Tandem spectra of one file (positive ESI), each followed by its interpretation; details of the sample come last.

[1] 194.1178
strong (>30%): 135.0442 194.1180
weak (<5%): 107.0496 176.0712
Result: Composition C11H16NO2+; not identified further. Eluted at 351 s.
Assigned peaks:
- 107.0496 C7H7O+ (loss of C4H9NO)
- 135.0442 C8H7O2+ (loss of C3H9N)
- 194.1180 C11H16NO2+ (precursor)

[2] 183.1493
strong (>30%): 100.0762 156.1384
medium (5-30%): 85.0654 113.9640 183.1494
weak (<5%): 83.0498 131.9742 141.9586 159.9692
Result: C10H19N2O+; most likely C10H18N2O as [M+H]+. No structure assigned. Eluted at 347 s.
Assigned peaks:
- 85.0654 C5H9O+ (loss of C5H10N2)
- 100.0762 C5H10NO+ (loss of C5H9N)
- 156.1384 C9H18NO+ (loss of HCN)
- 183.1494 C10H19N2O+ (precursor)

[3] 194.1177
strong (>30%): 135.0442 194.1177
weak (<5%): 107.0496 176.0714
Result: Composition C11H16NO2+; not identified further. Eluted at 340 s.
Assigned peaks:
- 107.0496 C7H7O+ (loss of C4H9NO)
- 135.0442 C8H7O2+ (loss of C3H9N)
- 194.1177 C11H16NO2+ (precursor)

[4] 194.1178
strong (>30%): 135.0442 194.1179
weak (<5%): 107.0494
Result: Composition C11H16NO2+; not identified further. Eluted at 367 s.
Assigned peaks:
- 107.0494 C7H7O+ (loss of C4H9NO)
- 135.0442 C8H7O2+ (loss of C3H9N)
- 194.1179 C11H16NO2+ (precursor)

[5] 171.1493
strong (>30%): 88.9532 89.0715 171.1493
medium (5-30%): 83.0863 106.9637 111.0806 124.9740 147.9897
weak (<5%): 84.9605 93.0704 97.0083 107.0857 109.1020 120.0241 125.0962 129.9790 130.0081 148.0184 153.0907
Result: C9H19N2O+; most likely C9H18N2O as [M+H]+. No structure assigned. Eluted at 346 s.
Assigned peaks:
- 83.0863 C6H11+ (loss of C3H8N2O)
- 89.0715 C3H9N2O+ (loss of C6H10)
- 111.0806 C7H11O+ (loss of C2H8N2)
- 171.1493 C9H19N2O+ (precursor)

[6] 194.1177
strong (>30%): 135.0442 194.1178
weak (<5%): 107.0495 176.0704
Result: Composition C11H16NO2+; not identified further. Eluted at 345 s.
Assigned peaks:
- 107.0495 C7H7O+ (loss of C4H9NO)
- 135.0442 C8H7O2+ (loss of C3H9N)
- 194.1178 C11H16NO2+ (precursor)

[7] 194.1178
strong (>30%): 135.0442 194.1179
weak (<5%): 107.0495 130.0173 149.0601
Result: Composition C11H16NO2+; not identified further. Eluted at 362 s.
Assigned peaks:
- 107.0495 C7H7O+ (loss of C4H9NO)
- 135.0442 C8H7O2+ (loss of C3H9N)
- 194.1179 C11H16NO2+ (precursor)

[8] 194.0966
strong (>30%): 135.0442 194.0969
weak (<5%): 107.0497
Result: Unassigned. Eluted at 341 s.

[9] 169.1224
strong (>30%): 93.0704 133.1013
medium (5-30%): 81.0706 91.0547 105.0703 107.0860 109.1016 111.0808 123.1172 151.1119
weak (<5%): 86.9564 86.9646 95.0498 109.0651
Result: C10H17O2+; most likely C10H16O2 as [M+H]+. No structure assigned. Eluted at 365 s.
Assigned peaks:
- 81.0706 C6H9+ (loss of C4H8O2)
- 91.0547 C7H7+ (loss of C3H10O2)
- 93.0704 C7H9+ (loss of C3H8O2)
- 105.0703 C8H9+ (loss of C2H8O2)
- 107.0860 C8H11+ (loss of C2H6O2)
- 109.1016 C8H13+ (loss of C2H4O2)
- 111.0808 C7H11O+ (loss of C3H6O)
- 123.1172 C9H15+ (loss of CH2O2)
- 133.1013 C10H13+ (loss of 2 H2O)
- 151.1119 C10H15O+ (loss of H2O)

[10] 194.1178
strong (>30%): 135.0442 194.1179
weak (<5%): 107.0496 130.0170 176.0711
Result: Composition C11H16NO2+; not identified further. Eluted at 356 s.
Assigned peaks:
- 107.0496 C7H7O+ (loss of C4H9NO)
- 135.0442 C8H7O2+ (loss of C3H9N)
- 194.1179 C11H16NO2+ (precursor)

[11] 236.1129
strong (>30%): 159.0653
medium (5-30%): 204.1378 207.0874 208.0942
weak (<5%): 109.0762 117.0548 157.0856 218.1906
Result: triacetin, CC(=O)OCC(COC(C)=O)OC(C)=O; C9H14O6, [M+NH4]+. No standard was run. Likely class: Glycerolipids. Eluted at 337 s.
Assigned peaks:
- 159.0653 C7H11O4+ (loss of C2H7NO2)
- 207.0874 C8H15O6+ (loss of CH3N)
Chance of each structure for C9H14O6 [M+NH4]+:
- triacetin, CC(=O)OCC(COC(C)=O)OC(C)=O (97%)
- something else (3%)

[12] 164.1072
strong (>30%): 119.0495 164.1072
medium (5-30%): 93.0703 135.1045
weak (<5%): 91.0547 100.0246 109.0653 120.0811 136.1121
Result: C10H14NO+; most likely C10H13NO as [M+H]+. No structure assigned. Likely class: Benzene and substituted derivatives. Eluted at 351 s.
Assigned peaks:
- 93.0703 C7H9+ (loss of C3H5NO)
- 119.0495 C8H7O+ (loss of C2H7N)
- 135.1045 C9H13N+•
- 164.1072 C10H14NO+ (precursor)
Chance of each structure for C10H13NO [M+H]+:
- N-ethyl-m-toluamide, CCNC(=O)c1cccc(C)c1 (17%)
- n,n,3-trimethylbenzamide, Cc1cccc(C(=O)N(C)C)c1 (6%)
- N,N,4-trimethylbenzamide, Cc1ccc(C(=O)N(C)C)cc1 (6%)
- N-ethyl-4-methylbenzamide, CCNC(=O)c1ccc(C)cc1 (4%)
- something else (67%)

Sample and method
Source given for the study: environmental samples
Mass spectrometer: Q Exactive
This injection: setting: surface seawater, pier; method: acidic mobile phase; material: seawater dissolved organic matter
Project: 2D-DOM I
Keywords: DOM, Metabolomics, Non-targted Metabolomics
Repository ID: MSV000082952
